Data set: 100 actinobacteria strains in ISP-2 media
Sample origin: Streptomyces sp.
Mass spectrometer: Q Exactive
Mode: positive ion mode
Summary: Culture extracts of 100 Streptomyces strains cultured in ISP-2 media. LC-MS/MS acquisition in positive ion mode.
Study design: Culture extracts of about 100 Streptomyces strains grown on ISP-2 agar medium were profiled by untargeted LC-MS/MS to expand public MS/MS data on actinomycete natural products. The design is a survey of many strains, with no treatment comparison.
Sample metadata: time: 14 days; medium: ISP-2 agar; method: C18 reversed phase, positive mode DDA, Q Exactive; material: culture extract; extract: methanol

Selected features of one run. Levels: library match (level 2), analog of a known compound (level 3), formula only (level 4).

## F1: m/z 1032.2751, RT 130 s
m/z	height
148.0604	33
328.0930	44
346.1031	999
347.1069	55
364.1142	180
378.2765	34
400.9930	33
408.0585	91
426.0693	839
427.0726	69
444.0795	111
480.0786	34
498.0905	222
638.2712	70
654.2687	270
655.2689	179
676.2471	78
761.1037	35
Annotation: Likely formula C39H50N7O24P ([M+H]+, ion C39H51N7O24P+). Class: Carboxylic acids and derivatives. (p = 0.94).
Candidates for C39H50N7O24P [M+H]+, with the chance of each: CC(OP(=O)(O)OCC(O)C(O)C(O)Cn1c2nc(=O)[nH]c(=O)c-2cc2ccc(O)cc21)C(=O)NC(CCC(=O)NC(CCC(=O)NC(CCC(=O)NC(CCC(=O)O)C(=O)O)C(=O)O)C(=O)O)C(=O)O (in silico) (0.16) | other (0.84)

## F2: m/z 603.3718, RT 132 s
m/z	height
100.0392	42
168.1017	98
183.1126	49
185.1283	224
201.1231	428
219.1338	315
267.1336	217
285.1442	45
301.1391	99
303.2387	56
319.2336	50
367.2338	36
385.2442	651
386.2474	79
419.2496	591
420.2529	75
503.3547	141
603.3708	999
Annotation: Likely formula C27H50N6O9 ([M+H]+, ion C27H51N6O9+). (p = 0.99).
Peaks: 603.3708: C27H51N6O9+ precursor | 503.3547: C23H47N6O6+ | 419.2496: C18H35N4O7+ | 385.2442: C18H33N4O5+ | 367.2338: C18H31N4O4+ | 319.2336: C14H31N4O4+ | 303.2387: C14H31N4O3+ | 301.1391: C13H21N2O6+ | 285.1442: C13H21N2O5+ | 267.1336: C13H19N2O4+ | 219.1338: C9H19N2O4+ | 201.1231: C9H17N2O3+ | 185.1283: C9H17N2O2+ | 183.1126: C9H15N2O2+ | 168.1017: C9H14NO2+ | 100.0392: C4H6NO2+
Candidates for C27H50N6O9 [M+H]+, with the chance of each: NCCCCCNC(=O)CCC(=O)N(O)CCCCCNC(=O)CCC(=O)N(O)CCCCCNC(=O)CCC(=O)O (in silico) (0.12) | other (0.88)

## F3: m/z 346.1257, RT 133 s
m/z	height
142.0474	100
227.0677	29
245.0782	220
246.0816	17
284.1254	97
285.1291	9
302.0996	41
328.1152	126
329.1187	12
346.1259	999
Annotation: Likely formula C16H21NO6 ([M+Na]+, ion C16H21NNaO6+). Class: Carboxylic acids and derivatives. (p = 0.99).
Peaks: 346.1259: C16H21NNaO6+ precursor | 328.1152: C16H19NNaO5+ loss of H2O | 302.0996: C14H17NNaO5+ loss of C2H4O | 284.1254: C15H19NNaO3+ loss of CH2O3 | 245.0782: C12H14NaO4+ | 227.0677: C12H12NaO3+ | 142.0474: C4H9NNaO3+

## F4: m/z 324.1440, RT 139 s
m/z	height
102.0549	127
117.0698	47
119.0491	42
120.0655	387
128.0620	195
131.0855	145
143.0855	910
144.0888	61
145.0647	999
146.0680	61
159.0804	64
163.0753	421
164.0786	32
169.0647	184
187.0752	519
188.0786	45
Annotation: Likely formula C16H21NO6 ([M+H]+, ion C16H22NO6+). (p = 0.97).
Peaks: 187.0752: C12H11O2+ | 169.0647: C12H9O+ | 163.0753: C10H11O2+ | 159.0804: C11H11O+ | 145.0647: C10H9O+ | 143.0855: C11H11+ | 131.0855: C10H11+ | 128.0620: C10H8+• | 120.0655: C4H10NO3+ | 119.0491: C8H7O+ | 117.0698: C9H9+ | 102.0549: C4H8NO2+

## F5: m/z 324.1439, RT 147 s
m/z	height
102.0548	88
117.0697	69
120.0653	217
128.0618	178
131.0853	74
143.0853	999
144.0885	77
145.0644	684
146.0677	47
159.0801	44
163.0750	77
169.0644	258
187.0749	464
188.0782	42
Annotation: Likely formula C16H21NO6 ([M+H]+, ion C16H22NO6+). (p = 0.97).
Peaks: 187.0749: C12H11O2+ | 169.0644: C12H9O+ | 163.0750: C10H11O2+ | 159.0801: C11H11O+ | 145.0644: C10H9O+ | 143.0853: C11H11+ | 131.0853: C10H11+ | 128.0618: C10H8+• | 120.0653: C4H10NO3+ | 117.0697: C9H9+ | 102.0548: C4H8NO2+

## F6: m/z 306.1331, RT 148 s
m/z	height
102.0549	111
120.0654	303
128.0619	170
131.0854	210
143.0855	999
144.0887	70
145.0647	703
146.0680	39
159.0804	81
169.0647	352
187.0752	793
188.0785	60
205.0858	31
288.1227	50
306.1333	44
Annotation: Likely formula C16H19NO5 ([M+H]+, ion C16H20NO5+). (p = 0.77).
Peaks: 306.1333: C16H20NO5+ precursor | 288.1227: C16H18NO4+ loss of H2O | 187.0752: C12H11O2+ | 169.0647: C12H9O+ | 159.0804: C11H11O+ | 145.0647: C10H9O+ | 143.0855: C11H11+ | 131.0854: C10H11+ | 128.0619: C10H8+• | 120.0654: C4H10NO3+ | 102.0549: C4H8NO2+

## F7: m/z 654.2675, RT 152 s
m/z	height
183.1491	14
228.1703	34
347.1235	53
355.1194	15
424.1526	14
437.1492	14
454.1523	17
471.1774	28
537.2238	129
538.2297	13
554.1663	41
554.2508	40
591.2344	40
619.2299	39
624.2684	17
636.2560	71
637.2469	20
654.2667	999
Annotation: Formula C31H36FN7O8 ([M+H]+), rings plus double bonds: 17. No structure assigned.
Peaks: 654.2667: C31H37FN7O8+ precursor | 636.2560: C31H35FN7O7+ loss of H2O | 619.2299: C31H32FN6O7+ loss of H2O + NH3 | 591.2344: C30H32FN6O6+ loss of CH5NO2 | 554.1663: C26H25FN5O8+ | 454.1523: C22H21FN5O5+ | 424.1526: C20H19FN7O3+ | 228.1703: C11H22N3O2+ | 183.1491: C10H19N2O+

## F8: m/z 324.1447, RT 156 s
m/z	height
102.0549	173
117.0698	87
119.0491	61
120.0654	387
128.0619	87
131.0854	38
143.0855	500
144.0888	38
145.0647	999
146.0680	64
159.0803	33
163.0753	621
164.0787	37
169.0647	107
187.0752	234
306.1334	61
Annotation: Likely formula C16H21NO6 ([M+H]+, ion C16H22NO6+). (p = 0.97).
Peaks: 306.1334: C16H20NO5+ loss of H2O | 187.0752: C12H11O2+ | 169.0647: C12H9O+ | 163.0753: C10H11O2+ | 145.0647: C10H9O+ | 143.0855: C11H11+ | 120.0654: C4H10NO3+ | 119.0491: C8H7O+ | 117.0698: C9H9+ | 102.0549: C4H8NO2+

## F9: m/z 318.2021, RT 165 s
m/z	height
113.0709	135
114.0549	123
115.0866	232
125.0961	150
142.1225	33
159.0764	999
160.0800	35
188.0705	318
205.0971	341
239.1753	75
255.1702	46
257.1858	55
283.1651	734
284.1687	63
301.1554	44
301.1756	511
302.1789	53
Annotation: Likely formula C14H27N3O5 ([M+H]+, ion C14H28N3O5+). (p = 0.99).
Peaks: 301.1756: C14H25N2O5+ loss of NH3 | 283.1651: C14H23N2O4+ loss of H2O + NH3 | 257.1858: C13H25N2O3+ loss of CH3NO2 | 255.1702: C13H23N2O3+ loss of CH5NO2 | 239.1753: C13H23N2O2+ loss of CH5NO3 | 205.0971: C11H13N2O2+ | 159.0764: C6H11N2O3+ | 125.0961: C8H13O+ | 115.0866: C5H11N2O+ | 114.0549: C5H8NO2+ | 113.0709: C5H9N2O+
Candidates for C14H27N3O5 [M+H]+, with the chance of each: CCCCCC(O)CC(=O)NC(CCCNC(N)=O)C(=O)O (in silico) (0.14) | other (0.86)

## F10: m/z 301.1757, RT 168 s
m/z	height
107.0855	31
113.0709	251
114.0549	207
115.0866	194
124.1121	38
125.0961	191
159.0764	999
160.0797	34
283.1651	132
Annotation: Composition C14H25N2O5+; not identified further. (p = 0.99).
Peaks: 283.1651: C14H23N2O4+ loss of H2O | 159.0764: C6H11N2O3+ | 125.0961: C8H13O+ | 115.0866: C5H11N2O+ | 114.0549: C5H8NO2+ | 113.0709: C5H9N2O+

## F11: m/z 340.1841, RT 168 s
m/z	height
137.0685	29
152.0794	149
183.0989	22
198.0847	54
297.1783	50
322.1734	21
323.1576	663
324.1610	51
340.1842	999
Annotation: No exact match. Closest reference: 3-hydroxylauroyl citrulline, CCCCCCCCCC(O)CC(=O)NC(CCCNC(N)=O)C(=O)O ([M+Na]+ 396.2469), shifted by -56.0626 (-C4H8). Formula C14H27N3O5, [M+Na]+. Most simply C4H8 fewer (shorter chain), position undetermined.
Peaks: 340.1842: C14H27N3NaO5+ precursor | 323.1576: C14H24N2NaO5+ loss of NH3 | 322.1734: C14H25N3NaO4+ loss of H2O | 297.1783: C13H26N2NaO4+ loss of HNCO | 198.0847: C6H13N3NaO3+ | 183.0989: C8H16NaO3+ | 152.0794: C5H11N3NaO+ | 137.0685: C5H10N2NaO+

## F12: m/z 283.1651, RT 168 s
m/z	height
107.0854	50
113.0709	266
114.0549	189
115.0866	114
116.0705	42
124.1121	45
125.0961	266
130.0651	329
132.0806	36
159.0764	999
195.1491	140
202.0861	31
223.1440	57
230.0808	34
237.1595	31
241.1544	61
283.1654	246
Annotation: Composition C14H23N2O4+; not identified further. (p = 0.95).
Peaks: 283.1654: C14H23N2O4+ precursor | 241.1544: C12H21N2O3+ loss of C2H2O | 223.1440: C12H19N2O2+ loss of C2H4O2 | 195.1491: C11H19N2O+ loss of C3H4O3 | 159.0764: C6H11N2O3+ | 130.0651: C9H8N+ | 125.0961: C8H13O+ | 124.1121: C8H14N+ | 116.0705: C5H10NO2+ | 115.0866: C5H11N2O+ | 114.0549: C5H8NO2+ | 113.0709: C5H9N2O+ | 107.0854: C8H11+

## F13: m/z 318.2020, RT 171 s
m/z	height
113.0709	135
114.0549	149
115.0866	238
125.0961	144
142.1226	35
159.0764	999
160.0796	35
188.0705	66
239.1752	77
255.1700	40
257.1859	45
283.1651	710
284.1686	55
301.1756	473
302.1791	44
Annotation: Level 3: related to the [M+H]+ ion of 3-hydroxybutyroyl citrulline, CC(O)CC(=O)NC(CCCNC(N)=O)C(=O)O, with +C4H8 (+56.0626 Da). So [M+H]+ of C14H27N3O5. The link is tentative.
Peaks: 301.1756: C14H25N2O5+ loss of NH3 | 283.1651: C14H23N2O4+ loss of H2O + NH3 | 257.1859: C13H25N2O3+ loss of CH3NO2 | 255.1700: C13H23N2O3+ loss of CH5NO2 | 239.1752: C13H23N2O2+ loss of CH5NO3 | 159.0764: C6H11N2O3+ | 142.1226: C8H16NO+ | 125.0961: C8H13O+ | 115.0866: C5H11N2O+ | 114.0549: C5H8NO2+ | 113.0709: C5H9N2O+

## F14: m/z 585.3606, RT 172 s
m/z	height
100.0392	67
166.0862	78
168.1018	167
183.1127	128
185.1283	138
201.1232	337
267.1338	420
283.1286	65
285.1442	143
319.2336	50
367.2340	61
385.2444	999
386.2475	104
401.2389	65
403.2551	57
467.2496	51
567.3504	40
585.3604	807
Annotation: Putatively dehydroxynocardamine (C27H48N6O8, [M+H]+): O=C1CCC(=O)NCCCCCN(O)C(=O)CCC(=O)NCCCCCN(O)C(=O)CCC(=O)NCCCCCN1.
Peaks: 585.3604: C27H49N6O8+ precursor | 467.2496: C22H35N4O7+ | 403.2551: C18H35N4O6+ | 401.2389: C18H33N4O6+ | 385.2444: C18H33N4O5+ | 367.2340: C18H31N4O4+ | 319.2336: C14H31N4O4+ | 285.1442: C13H21N2O5+ | 283.1286: C13H19N2O5+ | 267.1338: C13H19N2O4+ | 201.1232: C9H17N2O3+ | 185.1283: C9H17N2O2+ | 183.1127: C9H15N2O2+ | 168.1018: C9H14NO2+ | 166.0862: C9H12NO2+ | 100.0392: C4H6NO2+

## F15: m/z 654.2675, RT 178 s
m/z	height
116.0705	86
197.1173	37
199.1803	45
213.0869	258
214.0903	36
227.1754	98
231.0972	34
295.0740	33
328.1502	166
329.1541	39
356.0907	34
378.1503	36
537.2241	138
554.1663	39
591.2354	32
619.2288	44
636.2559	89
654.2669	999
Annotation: C31H37FN7O8+ fits the precursor and fragments; [M+H]+ of C31H36FN7O8. Structure not assigned.
Peaks: 654.2669: C31H37FN7O8+ precursor | 636.2559: C31H35FN7O7+ loss of H2O | 619.2288: C31H32FN6O7+ loss of H2O + NH3 | 591.2354: C30H32FN6O6+ loss of CH5NO2 | 554.1663: C26H25FN5O8+ | 378.1503: C23H21FNO3+ | 295.0740: C14H8FN6O+ | 231.0972: C9H15N2O5+ | 227.1754: C12H23N2O2+ | 213.0869: C9H13N2O4+ | 199.1803: C11H23N2O+ | 116.0705: C5H10NO2+

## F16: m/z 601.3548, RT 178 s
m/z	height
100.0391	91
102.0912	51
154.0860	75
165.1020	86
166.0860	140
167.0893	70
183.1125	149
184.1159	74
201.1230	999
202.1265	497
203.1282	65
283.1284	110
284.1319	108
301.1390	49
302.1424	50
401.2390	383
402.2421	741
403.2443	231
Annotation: Likely formula C27H48N6O9 ([M+H]+, ion C27H49N6O9+). (p = 1.00).
Peaks: 401.2390: C18H33N4O6+ | 301.1390: C13H21N2O6+ | 283.1284: C13H19N2O5+ | 201.1230: C9H17N2O3+ | 183.1125: C9H15N2O2+ | 166.0860: C9H12NO2+ | 165.1020: C9H13N2O+ | 154.0860: C8H12NO2+ | 102.0912: C5H12NO+ | 100.0391: C4H6NO2+
Candidates for C27H48N6O9 [M+H]+, with the chance of each: deferrioxamine E, O=C1CCC(O)=NCCCCCN(O)C(=O)CCC(O)=NCCCCCN(O)C(=O)CCC(O)=NCCCCCN1O (0.23) | other (0.77)

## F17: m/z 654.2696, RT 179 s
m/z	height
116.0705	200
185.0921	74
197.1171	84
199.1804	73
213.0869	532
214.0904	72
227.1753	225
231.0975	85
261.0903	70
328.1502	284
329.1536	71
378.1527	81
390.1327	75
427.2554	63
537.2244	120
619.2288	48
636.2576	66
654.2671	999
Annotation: Level 4: C31H36FN7O8 | [M+H]+.
Peaks: 654.2671: C31H37FN7O8+ precursor | 636.2576: C31H35FN7O7+ loss of H2O | 619.2288: C31H32FN6O7+ loss of H2O + NH3 | 261.0903: C18H13O2+ | 231.0975: C9H15N2O5+ | 227.1753: C12H23N2O2+ | 213.0869: C9H13N2O4+ | 199.1804: C11H23N2O+ | 197.1171: C11H17O3+ | 116.0705: C5H10NO2+

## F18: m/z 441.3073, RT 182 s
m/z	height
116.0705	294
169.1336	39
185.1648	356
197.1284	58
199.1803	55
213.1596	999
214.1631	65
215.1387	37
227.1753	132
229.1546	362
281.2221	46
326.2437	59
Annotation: Likely formula C22H40N4O5 ([M+H]+, ion C22H41N4O5+). (p = 0.98).
Peaks: 326.2437: C17H32N3O3+ | 281.2221: C16H29N2O2+ | 229.1546: C11H21N2O3+ | 227.1753: C12H23N2O2+ | 213.1596: C11H21N2O2+ | 199.1803: C11H23N2O+ | 197.1284: C10H17N2O2+ | 185.1648: C10H21N2O+ | 116.0705: C5H10NO2+

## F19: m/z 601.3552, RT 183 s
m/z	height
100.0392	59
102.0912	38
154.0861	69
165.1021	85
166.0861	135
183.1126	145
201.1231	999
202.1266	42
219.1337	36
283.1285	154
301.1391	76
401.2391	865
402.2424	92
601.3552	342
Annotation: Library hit: deferrioxamine E; C27H48N6O9; [M+H]+; O=C1CCC(=O)N(O)CCCCCNC(=O)CCC(=O)N(O)CCCCCNC(=O)CCC(=O)N(O)CCCCCN1. Stereochemistry is not determined.
Peaks: 601.3552: C27H49N6O9+ precursor | 401.2391: C18H33N4O6+ | 301.1391: C13H21N2O6+ | 283.1285: C13H19N2O5+ | 219.1337: C9H19N2O4+ | 201.1231: C9H17N2O3+ | 183.1126: C9H15N2O2+ | 166.0861: C9H12NO2+ | 165.1021: C9H13N2O+ | 154.0861: C8H12NO2+ | 102.0912: C5H12NO+ | 100.0392: C4H6NO2+

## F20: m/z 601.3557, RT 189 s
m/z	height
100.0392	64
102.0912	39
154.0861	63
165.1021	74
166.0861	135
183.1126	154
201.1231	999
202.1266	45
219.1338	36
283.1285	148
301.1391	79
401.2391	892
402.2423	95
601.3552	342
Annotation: Neutral formula C27H48N6O9 ([M+H]+); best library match deferrioxamine E, SMILES O=C1CCC(=O)N(O)CCCCCNC(=O)CCC(=O)N(O)CCCCCNC(=O)CCC(=O)N(O)CCCCCN1. Regioisomers cannot be ruled out by MS2.
Peaks: 601.3552: C27H49N6O9+ precursor | 401.2391: C18H33N4O6+ | 301.1391: C13H21N2O6+ | 283.1285: C13H19N2O5+ | 219.1338: C9H19N2O4+ | 201.1231: C9H17N2O3+ | 183.1126: C9H15N2O2+ | 166.0861: C9H12NO2+ | 165.1021: C9H13N2O+ | 154.0861: C8H12NO2+ | 102.0912: C5H12NO+ | 100.0392: C4H6NO2+

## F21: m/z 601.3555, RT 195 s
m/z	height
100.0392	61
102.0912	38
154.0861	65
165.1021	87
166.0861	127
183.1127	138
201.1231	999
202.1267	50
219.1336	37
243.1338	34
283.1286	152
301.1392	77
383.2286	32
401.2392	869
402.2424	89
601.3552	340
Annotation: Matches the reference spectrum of deferrioxamine E. Formula C27H48N6O9, ion [M+H]+, structure O=C1CCC(=O)N(O)CCCCCNC(=O)CCC(=O)N(O)CCCCCNC(=O)CCC(=O)N(O)CCCCCN1.
Peaks: 601.3552: C27H49N6O9+ precursor | 401.2392: C18H33N4O6+ | 383.2286: C18H31N4O5+ | 301.1392: C13H21N2O6+ | 283.1286: C13H19N2O5+ | 219.1336: C9H19N2O4+ | 201.1231: C9H17N2O3+ | 183.1127: C9H15N2O2+ | 166.0861: C9H12NO2+ | 165.1021: C9H13N2O+ | 154.0861: C8H12NO2+ | 102.0912: C5H12NO+ | 100.0392: C4H6NO2+

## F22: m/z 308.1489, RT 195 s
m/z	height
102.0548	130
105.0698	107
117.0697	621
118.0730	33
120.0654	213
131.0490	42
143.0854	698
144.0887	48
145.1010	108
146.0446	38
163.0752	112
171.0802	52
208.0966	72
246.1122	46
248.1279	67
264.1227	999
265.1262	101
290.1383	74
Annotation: Likely formula C16H21NO5 ([M+H]+, ion C16H22NO5+). (p = 0.82).
Peaks: 290.1383: C16H20NO4+ loss of H2O | 264.1227: C14H18NO4+ loss of C2H4O | 248.1279: C14H18NO3+ loss of C2H4O2 | 246.1122: C14H16NO3+ loss of C2H6O2 | 208.0966: C11H14NO3+ | 171.0802: C12H11O+ | 163.0752: C10H11O2+ | 145.1010: C11H13+ | 143.0854: C11H11+ | 131.0490: C9H7O+ | 120.0654: C4H10NO3+ | 117.0697: C9H9+ | 105.0698: C8H9+ | 102.0548: C4H8NO2+

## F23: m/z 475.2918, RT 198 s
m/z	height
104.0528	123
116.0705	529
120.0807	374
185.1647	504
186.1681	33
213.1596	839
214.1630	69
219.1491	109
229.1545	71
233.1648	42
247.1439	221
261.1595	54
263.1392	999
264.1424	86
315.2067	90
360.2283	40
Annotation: Likely formula C25H38N4O5 ([M+H]+, ion C25H39N4O5+). Class: Polypeptides. (p = 0.98).
Peaks: 360.2283: C20H30N3O3+ | 315.2067: C19H27N2O2+ | 263.1392: C14H19N2O3+ | 261.1595: C15H21N2O2+ | 247.1439: C14H19N2O2+ | 233.1648: C14H21N2O+ | 229.1545: C11H21N2O3+ | 219.1491: C13H19N2O+ | 213.1596: C11H21N2O2+ | 185.1647: C10H21N2O+ | 120.0807: C8H10N+ | 116.0705: C5H10NO2+
Candidates for C25H38N4O5 [M+H]+, with the chance of each: CC(C)CC(N)C(=O)NC(C(=O)NC(Cc1ccccc1)C(=O)N1CCCC1C(=O)O)C(C)C (in silico) (0.06) | CCC(C)C(N)C(=O)NC(C(=O)NC(Cc1ccccc1)C(=O)N1CCCC1C(=O)O)C(C)C (in silico) (0.04) | other (0.90)

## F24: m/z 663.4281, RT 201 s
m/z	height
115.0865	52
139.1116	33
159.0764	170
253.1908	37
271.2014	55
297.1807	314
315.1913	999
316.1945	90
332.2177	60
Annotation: Composition C30H59N6O10+; not identified further. Class: Carboxylic acids and derivatives. (p = 0.98).
Peaks: 332.2177: C15H30N3O5+ | 315.1913: C15H27N2O5+ | 297.1807: C15H25N2O4+ | 271.2014: C14H27N2O3+ | 159.0764: C6H11N2O3+ | 115.0865: C5H11N2O+
Candidates for C15H29N3O5 [2M+H]+, with the chance of each: 3-hydroxynonanoyl citrulline, CCCCCCC(O)CC(=O)NC(CCCNC(N)=O)C(=O)O (in silico) (0.10) | other (0.90)

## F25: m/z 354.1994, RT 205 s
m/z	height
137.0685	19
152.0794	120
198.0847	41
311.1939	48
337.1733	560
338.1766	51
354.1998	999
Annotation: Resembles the [M+Na]+ spectrum of 3-hydroxylauroyl citrulline (CCCCCCCCCC(O)CC(=O)NC(CCCNC(N)=O)C(=O)O, m/z 396.2469); the precursor differs by -C3H6. Likely C15H29N3O5, observed as [M+Na]+. Suggests C3H6 fewer (shorter chain). The formula is firmer than the structure.
Peaks: 354.1998: C15H29N3NaO5+ precursor | 337.1733: C15H26N2NaO5+ loss of NH3 | 311.1939: C14H28N2NaO4+ loss of HNCO | 198.0847: C6H13N3NaO3+ | 152.0794: C5H11N3NaO+ | 137.0685: C5H10N2NaO+

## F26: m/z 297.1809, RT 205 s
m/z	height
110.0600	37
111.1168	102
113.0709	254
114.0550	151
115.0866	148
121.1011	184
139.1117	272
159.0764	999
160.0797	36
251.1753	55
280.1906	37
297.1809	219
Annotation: Composition C15H25N2O4+; not identified further. (p = 0.99).
Peaks: 297.1809: C15H25N2O4+ precursor | 251.1753: C14H23N2O2+ loss of CH2O2 | 159.0764: C6H11N2O3+ | 139.1117: C9H15O+ | 121.1011: C9H13+ | 115.0866: C5H11N2O+ | 114.0550: C5H8NO2+ | 113.0709: C5H9N2O+ | 111.1168: C8H15+

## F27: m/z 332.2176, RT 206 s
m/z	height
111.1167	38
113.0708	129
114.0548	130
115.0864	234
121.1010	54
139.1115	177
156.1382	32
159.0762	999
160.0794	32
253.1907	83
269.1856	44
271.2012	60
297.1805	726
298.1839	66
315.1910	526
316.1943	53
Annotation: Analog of 3-hydroxydecenoyl citrulline (CCCCCCCC(O)CC(=O)NC(CCCNC(N)=O)C(=O)O); mass difference -14.0157, -CH2. That gives C15H29N3O5 ([M+H]+). Suggests one CH2 fewer (demethylated form or lower homolog). Treat the relationship as a lead only.
Peaks: 315.1910: C15H27N2O5+ loss of NH3 | 297.1805: C15H25N2O4+ loss of H2O + NH3 | 271.2012: C14H27N2O3+ loss of CH3NO2 | 269.1856: C14H25N2O3+ loss of CH5NO2 | 253.1907: C14H25N2O2+ loss of CH5NO3 | 159.0762: C6H11N2O3+ | 156.1382: C9H18NO+ | 139.1115: C9H15O+ | 121.1010: C9H13+ | 115.0864: C5H11N2O+ | 114.0548: C5H8NO2+ | 113.0708: C5H9N2O+ | 111.1167: C8H15+

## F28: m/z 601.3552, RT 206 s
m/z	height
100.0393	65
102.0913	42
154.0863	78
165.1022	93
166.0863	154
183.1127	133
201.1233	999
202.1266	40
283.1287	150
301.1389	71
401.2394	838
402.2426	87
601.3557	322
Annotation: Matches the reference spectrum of deferrioxamine E. Formula C27H48N6O9, ion [M+H]+, structure C1CCCCNC(=O)CCC(=O)N(O)CCCCCNC(=O)CCC(=O)N(O)CCCCCNC(=O)CCC(=O)N1O.
Peaks: 601.3557: C27H49N6O9+ precursor | 401.2394: C18H33N4O6+ | 301.1389: C13H21N2O6+ | 283.1287: C13H19N2O5+ | 201.1233: C9H17N2O3+ | 183.1127: C9H15N2O2+ | 166.0863: C9H12NO2+ | 165.1022: C9H13N2O+ | 154.0863: C8H12NO2+ | 102.0913: C5H12NO+ | 100.0393: C4H6NO2+

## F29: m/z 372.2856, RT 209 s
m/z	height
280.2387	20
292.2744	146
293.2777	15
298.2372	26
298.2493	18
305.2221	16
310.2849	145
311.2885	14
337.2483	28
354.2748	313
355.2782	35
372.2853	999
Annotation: Likely formula C19H37N3O4 ([M+H]+, ion C19H38N3O4+). (p = 0.86).
Peaks: 372.2853: C19H38N3O4+ precursor | 354.2748: C19H36N3O3+ loss of H2O | 337.2483: C19H33N2O3+ loss of H2O + NH3 | 310.2849: C18H36N3O+ loss of CH2O3 | 305.2221: C18H29N2O2+ loss of CH9NO2 | 298.2493: C16H32N3O2+ loss of C3H6O2 | 298.2372: C17H32NO3+ loss of C2H6N2O | 292.2744: C18H34N3+ loss of CH4O4 | 280.2387: C16H30N3O+ loss of C3H8O3
